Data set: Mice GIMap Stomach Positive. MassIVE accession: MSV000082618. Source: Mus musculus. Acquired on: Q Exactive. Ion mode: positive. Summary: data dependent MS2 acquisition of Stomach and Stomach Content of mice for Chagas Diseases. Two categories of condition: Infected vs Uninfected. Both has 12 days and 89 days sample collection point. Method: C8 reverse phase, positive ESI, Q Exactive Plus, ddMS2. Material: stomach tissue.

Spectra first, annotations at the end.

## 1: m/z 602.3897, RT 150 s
70.065:100[C4H8N+] 86.096:67[C5H12N+] 199.180:15[C11H23N2O+] 227.175:14[C12H23N2O2+] 263.138:69[C14H19N2O3+] 376.222:7[C20H30N3O4+]
## 2: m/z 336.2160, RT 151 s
60.081:6[C3H10N+] 85.028:100[C4H5O2+] 86.096:5[C5H12N+] 91.054:8[C7H7+] 105.070:9[C8H9+] 119.085:4[C9H11+] 120.081:5[C8H10N+] 143.118:5 146.060:7[C9H8NO+] 147.116:12[C11H15+] 277.143:9[C16H21O4+] 336.216:51[C19H30NO4+ precursor]
## 3: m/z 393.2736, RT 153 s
55.054:7[C4H7+] 67.054:16[C5H7+] 69.070:7[C5H9+] 70.065:100[C4H8N+] 72.081:13[C4H10N+] 79.054:21[C6H7+] 81.070:12[C6H9+] 86.096:11[C5H12N+] 87.091:28[C4H11N2+] 88.075:15[C4H10NO+] 91.054:13[C7H7+] 93.070:21[C7H9+] 95.085:9[C7H11+] 105.070:13[C8H9+] 107.085:12[C8H11+] 109.101:6[C8H13+] 117.069:5[C9H9+] 119.085:7[C9H11+] 120.081:12[C8H10N+] 121.101:13[C9H13+] 129.070:5[C10H9+] 131.085:7[C10H11+] 143.085:5[C11H11+] 145.101:6[C11H13+] 147.080:9[C10H11O+] 155.085:5[C12H11+] 173.096:5[C12H13O+] 180.102:6[C10H14NO2+] 234.111:10[C13H16NO3+] 243.174:6[C17H23O+] 271.169:6 328.226:10[C21H30NO2+] 357.252:38[C22H33N2O2+] 358.237:6[C22H32NO3+] 375.263:80[C22H35N2O3+] 393.272:53[C22H37N2O4+ precursor]
## 4: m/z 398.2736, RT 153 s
59.049:100[C3H7O+] 70.065:5 103.075:12[C5H11O2+] 117.091:5[C6H13O2+] 123.044:4[C7H7O2+] 131.070:82[C6H11O3+] 149.059:9[C9H9O2+] 321.187:9 363.198:4 381.247:7[C18H37O8+]
## 5: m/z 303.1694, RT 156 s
81.070:5[C6H9+] 96.080:6[C6H10N+] 117.033:6[C8H5O+] 120.081:9[C8H10N+] 121.088:6 124.075:30[C7H10NO+] 137.059:5[C8H9O2+] 138.091:10[C8H12NO+] 145.028:13[C9H5O2+] 153.018:41 171.028:5 177.054:19[C10H9O3+] 180.102:100[C10H14NO2+] 303.167:12[C17H23N2O3+ precursor]
## 6: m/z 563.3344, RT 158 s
55.054:7[C4H7+] 60.081:23[C3H10N+] 67.054:14[C5H7+] 69.070:8[C5H9+] 79.054:10[C6H7+] 81.070:15[C6H9+] 83.085:6[C6H11+] 85.028:100[C4H5O2+] 86.096:7[C5H12N+] 91.054:8[C7H7+] 93.070:13[C7H9+] 95.085:12[C7H11+] 105.070:5[C8H9+] 107.085:7[C8H11+] 108.011:6[C2H6NO2S+] 109.101:5[C8H13+] 119.085:4[C9H11+] 121.101:15[C9H13+] 126.022:46[C2H8NO3S+] 133.101:4[C10H13+] 135.117:10[C10H15+] 144.102:12[C7H14NO2+] 277.216:6[C18H29O2+] 402.230:5[C20H36NO5S+] 438.320:19[C25H44NO5+] 563.335:91[C27H51N2O8S+ precursor]
## 7: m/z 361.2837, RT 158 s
55.054:7[C4H7+] 67.054:30[C5H7+] 69.070:10[C5H9+] 70.065:5[C4H8N+] 72.081:44[C4H10N+] 79.054:9[C6H7+] 81.070:29[C6H9+] 91.054:10[C7H7+] 93.070:8[C7H9+] 95.085:9[C7H11+] 105.070:8[C8H9+] 107.085:5[C8H11+] 109.101:7[C8H13+] 117.070:5[C9H9+] 119.085:7[C9H11+] 123.116:4[C9H15+] 129.070:8[C10H9+] 131.085:5[C10H11+] 133.101:5[C10H13+] 135.080:6[C9H11O+] 143.085:5[C11H11+] 145.101:4[C11H13+] 147.080:13[C10H11O+] 151.075:6[C9H11O2+] 157.101:5[C12H13+] 161.096:5[C11H13O+] 163.075:9[C10H11O2+] 171.116:4[C13H15+] 175.075:7[C11H11O2+] 175.111:4[C12H15O+] 245.190:8[C17H25O+] 255.174:4 273.184:7[C18H25O2+] 290.211:9[C18H28NO2+] 344.257:28[C22H34NO2+] 361.284:100[C22H37N2O2+ precursor]
## 8: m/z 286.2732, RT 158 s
55.054:18[C4H7+] 57.070:3[C4H9+] 58.065:2[C3H8N+] 59.049:3[C3H7O+] 71.086:1[C5H11+] 83.049:4[C5H7O+] 84.081:3[C5H10N+] 86.096:1[C5H12N+] 101.060:21[C5H9O2+] 128.107:1[C7H14NO+] 146.117:2[C7H16NO2+] 186.221:15[C12H28N+] 226.216:1[C14H28NO+] 286.273:100[C17H36NO2+ precursor]
## 9: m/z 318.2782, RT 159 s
58.065:30[C3H8N+] 91.054:99[C7H7+] 226.216:27[C14H28NO+] 318.278:100[C21H36NO+ precursor]
## 10: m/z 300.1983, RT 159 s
55.054:22[C4H7+] 57.070:15[C4H9+] 58.065:11[C3H8N+] 67.054:37[C5H7+] 69.070:62[C5H9+] 73.065:8[C4H9O+] 79.054:73[C6H7+] 81.070:50[C6H9+] 83.049:13[C5H7O+] 83.085:8[C6H11+] 85.101:8[C6H13+] 91.054:18[C7H7+] 93.070:95[C7H9+] 95.085:29[C7H11+] 97.065:15[C6H9O+] 105.070:10[C8H9+] 107.085:52[C8H11+] 109.101:13[C8H13+] 119.085:10[C9H11+] 121.064:13[C8H9O+] 121.101:40[C9H13+] 123.117:13[C9H15+] 125.059:8[C7H9O2+] 135.080:12[C9H11O+] 139.075:15[C8H11O2+] 142.122:14[C8H16NO+] 153.091:10[C9H13O2+] 160.133:16[C8H18NO2+] 161.132:13[C12H17+] 163.148:100[C12H19+] 186.221:23[C12H28N+] 187.148:15[C14H19+] 205.158:17[C14H21O+] 223.169:17[C14H23O2+] 283.172:69[C16H27O2S+] 300.201:10[C16H30NO2S+ precursor]
## 11: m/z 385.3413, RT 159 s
55.054:16[C4H7+] 67.054:18[C5H7+] 69.070:10[C5H9+] 70.065:5[C4H8N+] 72.081:96[C4H10N+] 73.065:5[C4H9O+] 79.054:9[C6H7+] 81.070:19[C6H9+] 83.085:7[C6H11+] 91.054:4[C7H7+] 93.070:12[C7H9+] 95.085:21[C7H11+] 98.060:5[C5H8NO+] 107.085:7[C8H11+] 109.101:9[C8H13+] 121.101:8[C9H13+] 135.117:6[C10H15+] 180.102:6[C10H14NO2+] 350.304:48[C22H40NO2+] 367.331:100[C22H43N2O2+] 385.341:72[C22H45N2O3+ precursor]
## 12: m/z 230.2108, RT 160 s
55.054:72[C4H7+] 57.034:10[C3H5O+] 57.070:32[C4H9+] 67.054:38[C5H7+] 69.070:100[C5H9+] 70.065:10[C4H8N+] 71.085:22[C5H11+] 72.081:12[C4H10N+] 79.054:18[C6H7+] 81.070:46[C6H9+] 83.049:11[C5H7O+] 83.085:53[C6H11+] 86.096:58[C5H12N+] 91.054:11[C7H7+] 93.070:34[C7H9+] 95.085:56[C7H11+] 97.065:21[C6H9O+] 97.101:47[C7H13+] 98.096:11[C6H12N+] 100.075:10[C5H10NO+] 105.070:20[C8H9+] 107.085:30[C8H11+] 109.101:31[C8H13+] 110.104:17 111.080:22[C7H11O+] 121.065:40 121.101:35[C9H13+] 125.096:20[C8H13O+] 132.102:20[C6H14NO2+] 135.116:26[C10H15+] 139.111:18 177.163:87[C13H21+] 195.174:61[C13H23O+] 202.122:14 212.200:40[C13H26NO+] 230.213:28[C13H28NO2+ precursor]
## 13: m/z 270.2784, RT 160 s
85.065:100[C5H9O+] 186.221:31[C12H28N+] 270.278:75[C17H36NO+ precursor]
## 14: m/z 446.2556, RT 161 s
55.054:18[C4H7+] 58.995:9[C2H3S+] 67.054:28[C5H7+] 69.070:40[C5H9+] 71.085:11[C5H11+] 72.081:10[C4H10N+] 79.054:14[C6H7+] 81.070:23[C6H9+] 83.085:10[C6H11+] 85.028:20[C4H5O2+] 86.006:11[C3H4NS+] 86.096:13[C5H12N+] 88.021:8[C3H6NS+] 91.054:11[C7H7+] 93.070:19[C7H9+] 95.085:20[C7H11+] 100.021:46[C4H6NS+] 105.070:9[C8H9+] 107.085:14[C8H11+] 109.101:20[C8H13+] 119.085:10[C9H11+] 124.075:77[C7H10NO+] 140.107:38[C8H14NO+] 144.084:9[C7H14NS+] 146.027:50[C5H8NO2S+] 155.106:9[C9H15O2+] 170.099:40[C9H16NS+] 216.105:100[C10H18NO2S+] 228.105:11[C11H18NO2S+] 240.105:13[C12H18NO2S+] 290.142:9[C13H24NO4S+] 307.226:29[C19H31O3+] 314.141:19[C15H24NO4S+] 318.136:19[C14H24NO5S+] 428.245:58[C22H38NO5S+] 446.257:89[C22H40NO6S+ precursor]
## 15: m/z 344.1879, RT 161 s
55.054:34[C4H7+] 57.070:24[C4H9+] 58.995:12[C2H3S+] 67.054:55[C5H7+] 69.070:25[C5H9+] 71.086:22[C5H11+] 72.081:45[C4H10N+] 79.054:29[C6H7+] 81.070:50[C6H9+] 83.085:16[C6H11+] 85.028:43[C4H5O2+] 86.096:61[C5H12N+] 88.039:14[C3H6NO2+] 91.054:25[C7H7+] 93.070:31[C7H9+] 95.049:11[C6H7O+] 95.085:46[C7H11+] 96.044:13[C5H6NO+] 97.065:12[C6H9O+] 105.070:21[C8H9+] 107.085:18[C8H11+] 109.101:32[C8H13+] 119.085:21[C9H11+] 121.101:18[C9H13+] 155.143:12[C10H19O+] 177.127:14[C12H17O+] 185.165:31 213.160:21 222.185:53[C14H24NO+] 223.169:25[C14H23O2+] 239.146:63[C14H23OS+] 240.195:17[C14H26NO2+] 240.231:13[C15H30NO+] 241.235:49 326.177:13[C17H28NO3S+] 344.188:100[C17H30NO4S+ precursor]
## 16: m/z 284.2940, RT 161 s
81.070:2[C6H9+] 99.080:48[C6H11O+] 186.221:11[C12H28N+] 284.294:100[C18H38NO+ precursor]
## 17: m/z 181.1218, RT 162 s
55.018:1 55.054:2[C4H7+] 57.070:2[C4H9+] 59.049:2[C3H7O+] 67.054:3[C5H7+] 69.033:2[C4H5O+] 69.070:2[C5H9+] 79.054:6[C6H7+] 81.070:6[C6H9+] 83.049:3 91.054:3[C7H7+] 93.070:13[C7H9+] 95.049:2 95.085:10[C7H11+] 97.065:3[C6H9O+] 105.070:2[C8H9+] 107.085:21[C8H11+] 109.101:2[C8H13+] 111.044:4[C6H7O2+] 111.080:1 119.085:3[C9H11+] 121.065:4[C8H9O+] 121.083:2 121.101:14[C9H13+] 123.080:3[C8H11O+] 125.059:6[C7H9O2+] 135.044:1 135.080:3 135.117:28[C10H15+] 139.075:5[C8H11O2+] 145.101:9[C11H13+] 149.059:1 153.127:1[C10H17O+] 163.038:2 163.111:20[C11H15O+] 181.122:100[C11H17O2+ precursor]
## 18: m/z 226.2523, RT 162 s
58.065:51[C3H8N+] 81.070:2[C6H9+] 184.206:41[C12H26N+] 208.068:3 226.252:100[C15H32N+ precursor]

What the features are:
1 (602.3897): C32H52N5O6+; most likely C32H51N5O6 as [M+H]+. No structure assigned.
2 (336.2160): Ion formula C19H30NO4+; adduct and structure open.
3 (393.2736): C22H37N2O4+; most likely C22H36N2O4 as [M+H]+. No structure assigned.
4 (398.2736): C18H40NO8+; most likely C18H36O8 as [M+NH4]+. No structure assigned. Class: Organooxygen compounds. Estimated probability 0.96.
Ranked candidates for C18H36O8 [M+NH4]+: CC(O)COC(C)COC(C)COC(C)COC(C)COC(C)C(=O)O (in silico), p=0.20 | CC(O)COC(C)COC(C)COC(C)C(=O)OC(C)COC(C)CO, p=0.03 | not listed, p=0.77
5 (303.1694): Ion formula C17H23N2O3+; adduct and structure open.
6 (563.3344): C27H51N2O8S+; most likely C27H50N2O8S as [M+H]+. No structure assigned. Estimated probability 0.94.
Ranked candidates for C27H50N2O8S [M+H]+: C[N+](C)(C)CC(CC(=O)[O-])OC(=O)CCCCCCCC=CCCCCCCCC(=O)NCCS(=O)(=O)O (in silico), p=0.19 | not listed, p=0.81
7 (361.2837): Tentative composition C22H37N2O2+. Estimated probability 0.52.
8 (286.2732): C17H36NO2+; most likely C17H36NO2 as [M]+. No structure assigned. Estimated probability 0.94.
Ranked candidates for C17H36NO2 [M]+: CCCCCCCCCC[N+](C)(C)CCCCC(=O)O (in silico), p=0.23 | not listed, p=0.77
9 (318.2782): C21H36NO+; most likely C21H36NO as [M]+. No structure assigned. Class: Benzene and substituted derivatives. Estimated probability 0.92.
Ranked candidates for C21H36NO [M]+: CC(=O)CCCCCCCCCC[N+](C)(C)Cc1ccccc1 (in silico), p=0.23 | not listed, p=0.77
10 (300.1983): Ion formula C16H30NO2S+; adduct and structure open. Estimated probability 0.93.
11 (385.3413): C22H45N2O3+; most likely C22H44N2O3 as [M+H]+. No structure assigned. Estimated probability 0.98.
12 (230.2108): Ion formula C13H28NO2+; adduct and structure open.
13 (270.2784): Ion formula C17H36NO+; adduct and structure open. May be an in-source fragment.
14 (446.2556): Tentative composition C22H40NO6S+.
15 (344.1879): Formula C17H29NO4S ([M+H]+), rings plus double bonds: 4. No structure assigned.
16 (284.2940): C18H38NO+; most likely C18H37NO as [M+H]+. No structure assigned.
17 (181.1218): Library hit: Dihydroactinidiolide; C11H16O2; [M+H]+; CC1(C)CCCC2(C)OC(=O)C=C12.
18 (226.2523): Ion formula C15H32N+; adduct and structure open. Estimated probability 1.00.
Ranked candidates for C15H32N [M]+: decyl-dimethyl-prop-2-enylazanium, C=CC[N+](C)(C)CCCCCCCCCC, p=0.26 | not listed, p=0.74
